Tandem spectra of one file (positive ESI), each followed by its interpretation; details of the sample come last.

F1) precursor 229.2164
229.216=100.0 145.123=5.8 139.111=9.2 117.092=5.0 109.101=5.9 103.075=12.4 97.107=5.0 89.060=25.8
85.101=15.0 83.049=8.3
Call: C14H29O2+; most likely C14H28O2 as [M+H]+. No structure assigned. Class: Fatty Acyls. It comes off at 536 s.

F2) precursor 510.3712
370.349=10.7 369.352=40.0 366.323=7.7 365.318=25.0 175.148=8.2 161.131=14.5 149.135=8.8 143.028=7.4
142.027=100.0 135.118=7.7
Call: Neutral losses: C2H8NO4P (phosphoethanolamine) to 369.352. Level 3: C29H52NO4P | [M+H]+ | CC(C)CCCC(C)C1CCC2C3CC=C4CC(OP(=O)(O)OCCN)CCC4(C)C3CCC12C or isomer. It comes off at 542 s.

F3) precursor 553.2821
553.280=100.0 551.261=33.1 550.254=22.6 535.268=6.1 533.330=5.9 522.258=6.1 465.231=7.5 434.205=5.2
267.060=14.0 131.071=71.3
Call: Level 4: C26H33FN10O3 | [M+H]+. It comes off at 547 s.

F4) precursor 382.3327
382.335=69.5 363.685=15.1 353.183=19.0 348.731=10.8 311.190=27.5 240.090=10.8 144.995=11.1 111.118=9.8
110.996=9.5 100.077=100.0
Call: The ion is C23H44NO3+. It comes off at 556 s.

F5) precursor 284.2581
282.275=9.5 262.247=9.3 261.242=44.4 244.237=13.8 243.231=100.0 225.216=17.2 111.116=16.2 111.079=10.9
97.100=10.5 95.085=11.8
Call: The ion is C17H34NO2+. It comes off at 560 s.

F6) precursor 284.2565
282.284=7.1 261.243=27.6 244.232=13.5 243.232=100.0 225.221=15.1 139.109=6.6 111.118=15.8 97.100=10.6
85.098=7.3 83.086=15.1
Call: Main product ions: 243.232 C15H31O2+, 225.221 C15H29O+, 111.118 C8H15+, 83.086 C6H11+. The ion is C17H34NO2+. It comes off at 565 s.

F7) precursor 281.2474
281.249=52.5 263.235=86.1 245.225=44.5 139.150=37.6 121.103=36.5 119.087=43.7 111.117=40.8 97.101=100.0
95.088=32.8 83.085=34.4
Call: The ion is C18H33O2+. It comes off at 569 s.

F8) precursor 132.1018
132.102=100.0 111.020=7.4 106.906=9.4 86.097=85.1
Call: C6H14NO2+; most likely C6H13NO2 as [M+H]+. No structure assigned. Class: Carboxylic acids and derivatives. It comes off at 577 s.
Chance of each structure for C6H13NO2 [M+H]+: 30% Isoleucine, CCC(C)C(N)C(=O)O; 4% Leucine, CC(C)CC(N)C(=O)O; 66% something else

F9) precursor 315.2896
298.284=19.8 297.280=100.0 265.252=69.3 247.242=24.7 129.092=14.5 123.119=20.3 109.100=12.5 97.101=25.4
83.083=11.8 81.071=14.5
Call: Fragment formulas: 297.280 C19H37O2+, 265.252 C18H33O+, 97.101 C7H13+. C19H39O3+; most likely C19H38O3 as [M+H]+. No structure assigned. Class: Fatty Acyls. It comes off at 580 s.

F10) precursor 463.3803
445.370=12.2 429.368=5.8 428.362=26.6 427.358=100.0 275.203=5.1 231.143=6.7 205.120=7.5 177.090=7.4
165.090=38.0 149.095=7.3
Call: Assigned ions: 445.370 C29H49O3+, 427.358 C29H47O2+, 165.090 C10H13O2+. The ion is C29H51O4+. Class: Prenol lipids. It comes off at 585 s.

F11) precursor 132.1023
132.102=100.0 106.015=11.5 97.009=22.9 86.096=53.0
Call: C6H14NO2+; most likely C6H13NO2 as [M+H]+. No structure assigned. Class: Carboxylic acids and derivatives. It comes off at 586 s.
Chance of each structure for C6H13NO2 [M+H]+: 30% Isoleucine, CCC(C)C(N)C(=O)O; 4% Leucine, CC(C)CC(N)C(=O)O; 66% something else

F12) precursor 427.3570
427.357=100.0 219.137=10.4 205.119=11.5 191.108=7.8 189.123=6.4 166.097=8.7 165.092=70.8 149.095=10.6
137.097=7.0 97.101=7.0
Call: The ion is C29H47O2+. Class: Prenol lipids. It comes off at 587 s.
Chance of each structure for C29H46O2 [M+H]+: 43% CC(C)=CCCC(C)=CCCC(C)CCCC1(C)CCc2c(C)c(O)c(C)c(C)c2O1; 5% C=CC(C(C)CCC=C(C)CCCC(C)C)C1(C)CCc2c(C)c(O)c(C)c(C)c2O1; 3% CC(C)=CCCC(C)=CCCC(C)=CCCC(C)CCc1c(C)c(O)c(C)c(C)c1O; 49% something else

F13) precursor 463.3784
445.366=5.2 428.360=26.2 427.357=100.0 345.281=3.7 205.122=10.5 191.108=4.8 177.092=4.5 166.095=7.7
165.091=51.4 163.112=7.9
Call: Peaks explained: 427.357 C29H47O2+, 165.091 C10H13O2+. The ion is C29H51O4+. Class: Prenol lipids. It comes off at 587 s.

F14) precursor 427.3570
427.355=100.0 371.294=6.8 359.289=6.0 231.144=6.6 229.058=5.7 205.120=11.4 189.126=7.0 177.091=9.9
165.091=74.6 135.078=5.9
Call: C29H47O2+; most likely C29H46O2 as [M+H]+. No structure assigned. Class: Prenol lipids. It comes off at 589 s.
Chance of each structure for C29H46O2 [M+H]+: 26% CC(C)=CCCC(C)=CCCC(C)CCCC1(C)CCc2c(C)c(O)c(C)c(C)c2O1; 12% Cc1c(C)c2c(c(C)c1O)CCC(C)(CCCC(C)CC=CC(C)C=CCC(C)C)O2; 7% C=CC(C(C)CCC=C(C)CCCC(C)C)C1(C)CCc2c(C)c(O)c(C)c(C)c2O1; 55% something else

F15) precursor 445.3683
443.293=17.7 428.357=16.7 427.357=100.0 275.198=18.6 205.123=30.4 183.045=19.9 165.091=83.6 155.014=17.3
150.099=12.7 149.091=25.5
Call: The ion is C29H49O3+. Class: Prenol lipids. It comes off at 590 s.

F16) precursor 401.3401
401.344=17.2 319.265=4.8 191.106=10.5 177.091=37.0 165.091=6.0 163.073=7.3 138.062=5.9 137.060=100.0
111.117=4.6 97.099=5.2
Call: Assigned ions: 319.265 C21H35O2+, 191.106 C12H15O2+, 177.091 C11H13O2+, 165.091 C10H13O2+, 137.060 C8H9O2+, 111.117 C8H15+. The ion is C27H45O2+. Class: Prenol lipids. It comes off at 597 s.
Chance of each structure for C27H44O2 [M+H]+: 30% CC(=CCCC1(C)CCc2cc(O)cc(C)c2O1)CCCC(C)CCCC(C)C; 70% something else

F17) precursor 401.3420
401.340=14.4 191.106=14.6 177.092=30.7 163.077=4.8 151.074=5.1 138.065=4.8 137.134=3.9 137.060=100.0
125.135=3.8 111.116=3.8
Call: The ion is C27H45O2+. It comes off at 599 s.
Chance of each structure for C27H44O2 [M+H]+: 30% CC(=CCCC1(C)CCc2cc(O)cc(C)c2O1)CCCC(C)CCCC(C)C; 70% something else

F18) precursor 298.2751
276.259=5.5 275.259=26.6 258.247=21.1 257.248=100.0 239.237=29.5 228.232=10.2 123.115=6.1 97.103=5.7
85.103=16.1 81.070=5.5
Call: Peaks explained: 257.248 C16H33O2+, 239.237 C16H31O+, 228.232 C14H30NO+. The ion is C18H36NO2+. It comes off at 601 s.

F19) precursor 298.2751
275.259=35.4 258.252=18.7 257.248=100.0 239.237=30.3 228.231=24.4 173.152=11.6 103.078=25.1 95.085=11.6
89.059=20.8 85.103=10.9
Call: The ion is C18H36NO2+. It comes off at 602 s.

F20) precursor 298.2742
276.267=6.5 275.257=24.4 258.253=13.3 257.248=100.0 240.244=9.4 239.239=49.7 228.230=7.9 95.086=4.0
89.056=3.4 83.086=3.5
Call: The ion is C18H36NO2+. It comes off at 603 s.

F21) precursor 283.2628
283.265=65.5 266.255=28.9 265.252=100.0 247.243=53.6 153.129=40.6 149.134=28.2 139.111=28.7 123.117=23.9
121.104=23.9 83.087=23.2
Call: The ion is C18H35O2+. It comes off at 615 s.

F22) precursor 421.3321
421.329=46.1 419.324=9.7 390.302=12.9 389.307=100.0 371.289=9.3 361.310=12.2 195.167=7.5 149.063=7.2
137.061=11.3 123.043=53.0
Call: Assigned ions: 389.307 C25H41O3+, 361.310 C24H41O2+, 137.061 C8H9O2+, 123.043 C7H7O2+. The ion is C26H45O4+. It comes off at 616 s.

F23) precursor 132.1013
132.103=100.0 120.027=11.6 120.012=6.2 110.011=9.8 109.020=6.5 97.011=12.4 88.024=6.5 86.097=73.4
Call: C6H14NO2+; most likely C6H13NO2 as [M+H]+. No structure assigned. Class: Carboxylic acids and derivatives. It comes off at 617 s.
Chance of each structure for C6H13NO2 [M+H]+: 50% Leucine, CC(C)CC(N)C(=O)O; 7% Isoleucine, CCC(C)C(N)C(=O)O; 43% something else

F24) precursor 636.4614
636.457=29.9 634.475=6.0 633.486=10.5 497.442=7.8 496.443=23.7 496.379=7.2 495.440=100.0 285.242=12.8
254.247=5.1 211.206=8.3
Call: [M+H]+ of PE 28:0, C33H66NO8P (rule-based lipid annotation). It comes off at 704 s.

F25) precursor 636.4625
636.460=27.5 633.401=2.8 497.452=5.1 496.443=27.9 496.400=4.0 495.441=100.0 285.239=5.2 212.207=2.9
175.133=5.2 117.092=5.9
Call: Level 3: PE 28:0 | C33H66NO8P | [M+H]+. It comes off at 706 s.

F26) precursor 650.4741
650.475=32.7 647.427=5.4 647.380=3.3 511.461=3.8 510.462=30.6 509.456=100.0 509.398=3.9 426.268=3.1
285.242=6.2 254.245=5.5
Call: Fragments are those of a phosphatidylethanolamine. Mass fits PE 29:0, C34H68NO8P, as [M+H]+. It comes off at 728 s.

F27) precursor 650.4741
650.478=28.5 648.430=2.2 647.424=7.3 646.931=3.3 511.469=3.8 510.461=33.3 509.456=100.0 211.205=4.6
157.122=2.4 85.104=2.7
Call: Lipid: PE 29:0 (C34H68NO8P, [M+H]+). Sum composition; the individual chains are not resolved. It comes off at 729 s.

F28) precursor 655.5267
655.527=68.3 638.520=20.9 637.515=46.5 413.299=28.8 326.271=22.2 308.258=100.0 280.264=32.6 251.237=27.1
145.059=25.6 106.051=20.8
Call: C37H71N2O7+; most likely C37H70N2O7 as [M+H]+. No structure assigned. Class: Carboxylic acids and derivatives. It comes off at 777 s.
Chance of each structure for C37H70N2O7 [M+H]+: 49% CC(C)CCCCCCCCCCCC(=O)OC(CCCCCCCCCCCC(C)C)CC(=O)NCC(=O)NC(CO)C(=O)O; 5% NAGlySer 15:0/17:0, CCCCCCCCCCCCCCC(=O)OC(CCCCCCCC)CCCCCCCC(=O)NCC(=O)NC(CO)C(=O)O; 46% something else

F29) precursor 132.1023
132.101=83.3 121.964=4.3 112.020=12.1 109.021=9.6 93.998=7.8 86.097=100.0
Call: C6H14NO2+; most likely C6H13NO2 as [M+H]+. No structure assigned. Class: Carboxylic acids and derivatives. It comes off at 844 s.
Chance of each structure for C6H13NO2 [M+H]+: 30% Isoleucine, CCC(C)C(N)C(=O)O; 4% Leucine, CC(C)CC(N)C(=O)O; 66% something else

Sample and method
Source: Mus musculus
MS platform: maXis
Material: cecum
Treatment: poly I:C, Streptococcus
Project: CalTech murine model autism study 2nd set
